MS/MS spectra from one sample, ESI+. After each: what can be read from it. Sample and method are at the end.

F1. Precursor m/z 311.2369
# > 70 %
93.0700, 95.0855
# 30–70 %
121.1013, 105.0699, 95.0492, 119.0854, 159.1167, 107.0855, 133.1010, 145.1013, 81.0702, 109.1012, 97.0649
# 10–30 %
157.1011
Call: Ion formula C22H31O+; adduct and structure open. RT 19.6 min.
Structure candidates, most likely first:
Desogestrel, C#CC1(O)CCC2C3CCC4=CCCCC4C3C(=C)CC21CC as [M+H]+, p=7%
CC(C=CC=C(C)C1=CC2=C(C)CCCC2(C)CCC1)=CC=O as [M+H]+, p=7%
CC(C=CC=C(C)C1=CC2=C(CCC1)CCCC2(C)C)=CC=O as [M+H]+, p=6%
CC12Cc3cocc3CC1CCC1C2CCC2(C)C1CCC2(C)O as [M+H-H2O]+, p=4%
not listed, p=76%

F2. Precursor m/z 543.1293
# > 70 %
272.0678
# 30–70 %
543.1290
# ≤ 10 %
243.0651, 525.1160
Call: Ion formula C30H23O10+; adduct and structure open. Likely class: Naphthopyrans. RT 19.6 min.

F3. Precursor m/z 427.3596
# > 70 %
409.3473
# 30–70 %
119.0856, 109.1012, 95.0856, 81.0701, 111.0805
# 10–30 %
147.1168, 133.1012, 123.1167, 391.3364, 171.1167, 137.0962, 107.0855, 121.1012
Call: Ion formula C29H47O2+; adduct and structure open. Likely class: Steroids and steroid derivatives. RT 19.7 min.

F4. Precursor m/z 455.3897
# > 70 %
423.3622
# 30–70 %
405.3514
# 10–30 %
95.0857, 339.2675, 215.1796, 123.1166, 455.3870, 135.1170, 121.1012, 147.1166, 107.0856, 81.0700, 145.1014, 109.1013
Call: Formula only (level 4): ion C31H51O2+; adduct uncertain. RT 19.7 min.

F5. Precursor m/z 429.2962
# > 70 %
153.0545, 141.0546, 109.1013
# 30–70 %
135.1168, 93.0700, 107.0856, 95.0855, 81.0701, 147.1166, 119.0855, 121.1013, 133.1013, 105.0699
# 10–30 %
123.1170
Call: Formula C25H42O4 ([M+Na]+), rings plus double bonds: 5. No structure assigned. RT 19.7 min.

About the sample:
Organism or sample type: Fusarium culmorum
Acquired on: Q-Exactive
Preparation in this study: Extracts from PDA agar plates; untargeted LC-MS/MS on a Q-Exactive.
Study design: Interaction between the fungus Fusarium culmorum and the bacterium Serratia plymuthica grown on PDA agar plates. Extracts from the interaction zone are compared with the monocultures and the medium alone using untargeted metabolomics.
Treatment: monoculture
Medium: PDA agar
Study: Fusarium - Serratia Interaction
